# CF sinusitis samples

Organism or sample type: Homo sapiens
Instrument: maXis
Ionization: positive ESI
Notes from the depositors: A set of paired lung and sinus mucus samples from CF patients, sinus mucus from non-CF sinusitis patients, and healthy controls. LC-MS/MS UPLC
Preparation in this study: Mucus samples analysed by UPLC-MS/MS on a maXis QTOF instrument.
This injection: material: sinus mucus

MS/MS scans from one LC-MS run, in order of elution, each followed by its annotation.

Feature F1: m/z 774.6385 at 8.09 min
774.6330(8) [C44H89NO7P+ precursor], 772.4462(6), 771.5908(8), 771.5778(8), 718.4755(7)
683.0900(6), 674.0279(9), 660.7427(6), 654.3482(6), 635.5547(6)
614.7478(8), 562.7850(8), 556.7626(7), 522.6637(7), 480.3156(6)
393.3029(8) [C24H41O4+], 392.3016(6), 386.2891(6), 385.2831(8), 329.1326(8)
310.3061(7), 307.2915(7), 275.1807(7) [C21H23+], 237.1670(6), 215.1250(11)
185.1089(7), 185.0784(16), 184.0747(100) [C5H15NO4P+]
Call: [M+H]+ of PC O-36:1, C44H88NO7P (rule-based lipid annotation).

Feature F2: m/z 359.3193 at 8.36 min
343.3123(7), 341.3087(11) [C21H41O3+ loss of H2O], 304.3123(7), 193.1997(6), 181.1579(8)
173.1533(7), 169.1593(6) [C11H21O+ loss of C10H22O3], 166.8583(7), 151.1469(12), 137.1320(14)
135.1136(7), 127.1486(7) [C9H19+], 125.1019(6), 123.1160(42), 121.0997(8)
117.0895(9), 113.0631(7), 112.1213(6), 111.0847(6), 110.1057(19)
109.1017(100) [C8H13+], 103.0810(6), 99.0793(6), 97.1006(12), 96.0898(17)
95.0859(41) [C7H11+], 93.0708(7) [C7H9+], 91.0514(6)
Call: Ion formula C21H43O4+; adduct and structure open. Estimated probability 0.98.

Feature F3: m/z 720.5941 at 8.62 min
720.5920(16) [C40H83NO7P+ precursor], 676.2969(6), 635.7678(5), 612.8791(5), 610.7524(4)
610.2410(6), 609.7151(4), 579.5352(4), 578.5225(6), 577.5184(6)
484.3761(5) [C24H55NO6P+], 478.3375(4), 408.1592(5), 405.3015(5), 390.8563(4)
377.2025(4), 300.8830(5), 294.9458(5), 286.1732(4), 247.2483(5)
245.9825(4), 243.9379(6), 226.9495(8), 200.9579(5), 185.0791(14)
184.0755(100), 158.9664(6), 107.9627(4)
Call: ether phosphatidylcholine; PC O-32:0; C40H82NO7P; [M+H]+.

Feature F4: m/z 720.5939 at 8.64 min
720.5887(11) [C40H83NO7P+ precursor], 718.5923(4), 687.0123(4), 677.2687(8), 586.7983(3)
578.5390(5), 577.5234(11) [C37H69O4+ loss of C3H14NO3P], 523.5968(3), 487.3196(3), 386.2350(3)
381.3070(3), 338.9131(3), 322.1617(3), 300.3260(4) [C19H42NO+], 257.1499(3)
239.2435(4), 186.0788(3), 185.0796(17), 184.0747(100) [C5H15NO4P+], 178.1118(4)
173.1010(4), 164.0092(4), 158.9639(3), 135.1159(3), 135.0049(6)
123.9471(4), 107.0835(3), 104.1080(4)
Call: ether phosphatidylcholine; PC O-32:0; C40H82NO7P; [M+H]+.

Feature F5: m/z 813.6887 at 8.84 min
813.6860(6) [C47H94N2O6P+ precursor], 811.6013(8), 811.1913(6), 810.6044(13), 757.5017(6)
752.5022(6), 742.5947(7), 606.5624(8) [C35H77NO4P+], 499.2896(6), 468.2838(6)
455.2106(6), 372.2251(7), 366.1385(7), 340.2981(7), 336.9302(6)
292.1157(6), 226.9566(15), 221.1388(6), 209.0128(7), 207.9974(33)
207.9381(7), 197.0471(8), 186.0784(10), 185.0784(8), 184.0740(100) [C5H15NO4P+]
183.8843(7), 150.1296(7), 120.9717(7)
Call: SM 42:2;O2, C47H93N2O6P, [M+H]+; sphingomyelin by its class-specific fragments.

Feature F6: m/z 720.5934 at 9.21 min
720.5943(12) [C40H83NO7P+ precursor], 683.2333(14), 587.4059(9), 577.5122(11), 570.8828(9)
568.0948(9), 533.4612(11), 522.6045(10), 482.3546(14), 470.8800(12)
444.8585(9), 404.9129(19), 382.2753(9), 379.9247(11), 378.9246(11)
362.9200(19), 361.3300(11), 336.9558(10), 292.9394(9), 270.9711(11)
243.9423(29), 242.9342(15), 226.9552(18), 185.0777(25), 184.0747(100) [C5H15NO4P+]
159.0467(9), 158.9622(12), 135.0002(9)
Call: Lipid: PC O-32:0 (C40H82NO7P, [M+H]+).

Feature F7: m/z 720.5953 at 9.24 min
720.6058(8), 718.5768(10), 683.2433(10), 661.5359(8), 617.7269(9)
578.5116(12), 577.5112(10), 558.8106(9), 519.1525(10), 482.3546(7)
482.2803(7), 430.9182(8), 381.3013(14) [C23H41O4+], 378.9090(9), 361.3425(8)
361.2746(8) [C23H37O3+], 310.9303(15), 294.9424(7), 293.1438(8), 243.9486(7)
242.9254(8), 226.9518(30), 226.0760(7), 205.0525(8), 186.0760(8) [C8H12NO4+]
185.0764(13), 184.0754(100), 106.9682(10)
Call: Level 3: PC O-32:0 | C40H82NO7P | [M+H]+.

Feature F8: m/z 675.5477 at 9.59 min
657.5410(5), 642.9437(5), 613.5592(5), 598.4404(6), 471.8868(5)
452.8316(4), 422.8032(5), 412.9741(6), 404.9198(6), 395.3467(8)
362.9342(5), 336.9307(11), 334.9203(6), 322.8694(5), 306.2666(5)
284.9490(6), 270.9736(8), 262.9234(5), 236.2331(6), 227.9622(5)
222.1344(4), 200.9541(28), 186.0755(5), 185.0815(9), 184.0757(100) [C12H10NO+]
181.0829(5), 158.9689(6), 129.9863(10)
Call: Lipid: SM 32:1;O2 (C37H75N2O6P, [M+H]+).

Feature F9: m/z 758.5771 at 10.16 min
758.5685(11) [C42H81NO8P+ precursor], 618.7711(7), 614.5574(6), 592.2635(7), 487.8602(7)
483.9163(5), 472.9206(6), 422.8564(6), 420.9474(9), 420.9066(6)
399.2104(6) [C24H32O3P+], 379.9170(5), 365.3054(6) [C23H41O3+], 352.9062(6), 347.0178(6)
313.2827(5), 270.9854(7), 265.9632(6), 253.9367(6), 226.9514(9)
211.1358(7), 200.9505(6), 185.0845(6), 184.1084(5), 184.0746(100) [C5H15NO4P+]
158.9646(10), 135.0049(9), 98.9823(7)
Call: Lipid: PC 34:2 (C42H80NO8P, [M+H]+).

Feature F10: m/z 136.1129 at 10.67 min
136.1133(35) [C9H14N+ precursor], 134.0971(30), 124.0756(3), 122.0935(11), 121.0895(100) [C8H11N+•]
120.0811(40) [C8H10N+ loss of CH4], 119.0712(6), 118.0606(4), 110.0593(4), 109.0719(4)
108.0847(3), 107.0729(4), 106.0654(38) [C7H8N+ loss of C2H6], 94.0660(3), 93.0564(4)
92.0569(5), 91.0628(4), 91.0438(5)
Call: Ion formula C9H14N+; adduct and structure open. Class: Pyridines and derivatives. Estimated probability 1.00.
